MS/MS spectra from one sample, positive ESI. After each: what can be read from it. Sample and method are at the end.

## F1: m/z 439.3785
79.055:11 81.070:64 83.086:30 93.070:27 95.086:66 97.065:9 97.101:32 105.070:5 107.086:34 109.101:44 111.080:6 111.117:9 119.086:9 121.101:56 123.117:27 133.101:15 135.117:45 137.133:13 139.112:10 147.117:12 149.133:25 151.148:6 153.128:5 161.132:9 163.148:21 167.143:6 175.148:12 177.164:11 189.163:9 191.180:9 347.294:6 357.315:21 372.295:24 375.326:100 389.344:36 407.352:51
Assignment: Ion C27H51O4+, likely [M+H]+ of C27H50O4; structure open. Retention time: 11.6 min.
Assigned peaks: 79.055: C6H7+ | 81.070: C6H9+ | 83.086: C6H11+ | 93.070: C7H9+ | 95.086: C7H11+ | 97.065: C6H9O+ | 97.101: C7H13+ | 105.070: C8H9+ | 107.086: C8H11+ | 109.101: C8H13+ | 111.080: C7H11O+ | 111.117: C8H15+ | 119.086: C9H11+ | 121.101: C9H13+ | 123.117: C9H15+ | 133.101: C10H13+ | 135.117: C10H15+ | 137.133: C10H17+ | 139.112: C9H15O+ | 147.117: C11H15+ | 149.133: C11H17+ | 151.148: C11H19+ | 153.128: C10H17O+ | 161.132: C12H17+ | 163.148: C12H19+ | 167.143: C11H19O+ | 175.148: C13H19+ | 177.164: C13H21+ | 189.163: C14H21+ | 191.180: C14H23+ | 357.315: C25H41O+ loss of C2H10O3 | 375.326: C25H43O2+ loss of C2H8O2 | 389.344: C26H45O2+ loss of CH6O2 | 407.352: C26H47O3+ loss of CH4O

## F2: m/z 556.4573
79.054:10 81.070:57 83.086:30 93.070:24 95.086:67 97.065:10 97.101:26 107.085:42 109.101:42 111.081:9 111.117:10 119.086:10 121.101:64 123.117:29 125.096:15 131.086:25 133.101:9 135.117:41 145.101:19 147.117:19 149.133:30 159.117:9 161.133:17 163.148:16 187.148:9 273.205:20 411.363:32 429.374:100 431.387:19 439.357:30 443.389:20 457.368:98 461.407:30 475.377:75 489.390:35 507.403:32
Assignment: Ion formula C32H62NO6+; adduct and structure open. Retention time: 11.6 min.
Assigned peaks: 79.054: C6H7+ | 81.070: C6H9+ | 83.086: C6H11+ | 93.070: C7H9+ | 95.086: C7H11+ | 97.065: C6H9O+ | 97.101: C7H13+ | 107.085: C8H11+ | 109.101: C8H13+ | 111.081: C7H11O+ | 111.117: C8H15+ | 119.086: C9H11+ | 121.101: C9H13+ | 123.117: C9H15+ | 125.096: C8H13O+ | 131.086: C10H11+ | 133.101: C10H13+ | 135.117: C10H15+ | 145.101: C11H13+ | 147.117: C11H15+ | 149.133: C11H17+ | 159.117: C12H15+ | 161.133: C12H17+ | 163.148: C12H19+ | 187.148: C14H19+ | 273.205: C15H29O4+ | 411.363: C29H47O+ | 429.374: C29H49O2+ | 431.387: C29H51O2+ | 439.357: C30H47O2+ | 443.389: C30H51O2+ | 457.368: C30H49O3+ loss of C2H13NO3 | 475.377: C30H51O4+ loss of C2H11NO2 | 507.403: C31H55O5+ loss of CH7NO

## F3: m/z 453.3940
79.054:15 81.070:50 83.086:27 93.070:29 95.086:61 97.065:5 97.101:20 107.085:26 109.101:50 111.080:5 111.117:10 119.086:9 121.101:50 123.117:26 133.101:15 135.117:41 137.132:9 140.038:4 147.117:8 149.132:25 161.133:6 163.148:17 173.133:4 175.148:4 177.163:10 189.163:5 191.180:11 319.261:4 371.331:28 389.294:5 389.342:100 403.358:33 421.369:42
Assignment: Ion C28H53O4+, likely [M+H]+ of C28H52O4; structure open. Class: Fatty Acyls. Retention time: 11.9 min.
Assigned peaks: 79.054: C6H7+ | 81.070: C6H9+ | 83.086: C6H11+ | 93.070: C7H9+ | 95.086: C7H11+ | 97.065: C6H9O+ | 97.101: C7H13+ | 107.085: C8H11+ | 109.101: C8H13+ | 111.080: C7H11O+ | 111.117: C8H15+ | 119.086: C9H11+ | 121.101: C9H13+ | 123.117: C9H15+ | 133.101: C10H13+ | 135.117: C10H15+ | 137.132: C10H17+ | 147.117: C11H15+ | 149.132: C11H17+ | 161.133: C12H17+ | 163.148: C12H19+ | 173.133: C13H17+ | 175.148: C13H19+ | 177.163: C13H21+ | 189.163: C14H21+ | 191.180: C14H23+ | 371.331: C26H43O+ loss of C2H10O3 | 389.342: C26H45O2+ loss of C2H8O2 | 403.358: C27H47O2+ loss of CH6O2 | 421.369: C27H49O3+ loss of CH4O
Candidates for C28H52O4 [M+H]+, with the chance of each: dimethyl hexacos-13-enedioate, COC(=O)CCCCCCCCCCCC=CCCCCCCCCCCCC(=O)OC, p=45% | other, p=55%

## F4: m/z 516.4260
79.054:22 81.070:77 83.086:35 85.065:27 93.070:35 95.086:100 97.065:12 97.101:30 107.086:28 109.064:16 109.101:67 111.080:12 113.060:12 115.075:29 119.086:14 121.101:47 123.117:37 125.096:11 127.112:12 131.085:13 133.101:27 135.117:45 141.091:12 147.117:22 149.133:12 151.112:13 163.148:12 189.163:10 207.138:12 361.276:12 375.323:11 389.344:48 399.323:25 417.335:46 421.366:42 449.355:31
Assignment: Ion C29H58NO6+, likely [M+NH4]+ of C29H54O6; structure open. Retention time: 11.7 min.
Assigned peaks: 79.054: C6H7+ | 81.070: C6H9+ | 83.086: C6H11+ | 85.065: C5H9O+ | 93.070: C7H9+ | 95.086: C7H11+ | 97.065: C6H9O+ | 97.101: C7H13+ | 107.086: C8H11+ | 109.064: C7H9O+ | 109.101: C8H13+ | 111.080: C7H11O+ | 113.060: C6H9O2+ | 115.075: C6H11O2+ | 119.086: C9H11+ | 121.101: C9H13+ | 123.117: C9H15+ | 125.096: C8H13O+ | 127.112: C8H15O+ | 131.085: C10H11+ | 133.101: C10H13+ | 135.117: C10H15+ | 141.091: C8H13O2+ | 147.117: C11H15+ | 149.133: C11H17+ | 151.112: C10H15O+ | 163.148: C12H19+ | 207.138: C13H19O2+ | 389.344: C26H45O2+ | 417.335: C27H45O3+ loss of C2H13NO3 | 421.366: C27H49O3+ loss of C2H9NO3

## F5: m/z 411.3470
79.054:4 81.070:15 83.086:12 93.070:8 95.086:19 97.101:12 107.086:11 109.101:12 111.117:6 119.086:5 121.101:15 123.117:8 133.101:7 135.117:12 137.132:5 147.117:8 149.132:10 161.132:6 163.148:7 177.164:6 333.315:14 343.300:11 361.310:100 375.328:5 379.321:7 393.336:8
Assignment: Ion C25H47O4+, likely [M+H]+ of C25H46O4; structure open. Retention time: 11.5 min.
Assigned peaks: 79.054: C6H7+ | 81.070: C6H9+ | 83.086: C6H11+ | 93.070: C7H9+ | 95.086: C7H11+ | 97.101: C7H13+ | 107.086: C8H11+ | 109.101: C8H13+ | 111.117: C8H15+ | 119.086: C9H11+ | 121.101: C9H13+ | 123.117: C9H15+ | 133.101: C10H13+ | 135.117: C10H15+ | 137.132: C10H17+ | 147.117: C11H15+ | 149.132: C11H17+ | 161.132: C12H17+ | 163.148: C12H19+ | 177.164: C13H21+ | 333.315: C23H41O+ loss of C2H6O3 | 343.300: C24H39O+ loss of CH8O3 | 361.310: C24H41O2+ loss of CH6O2 | 375.328: C25H43O2+ loss of 2 H2O | 379.321: C24H43O3+ loss of CH4O | 393.336: C25H45O3+ loss of H2O

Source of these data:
Source given for the study: environmental samples
MS platform: Q Exactive
Study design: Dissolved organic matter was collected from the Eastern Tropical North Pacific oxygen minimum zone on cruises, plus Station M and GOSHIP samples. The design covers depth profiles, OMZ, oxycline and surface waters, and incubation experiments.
Extract: solid phase extraction (PPL), methanol
Method: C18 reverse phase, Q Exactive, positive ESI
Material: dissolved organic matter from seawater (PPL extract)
Study: Lab ETNP 2017 and 2018
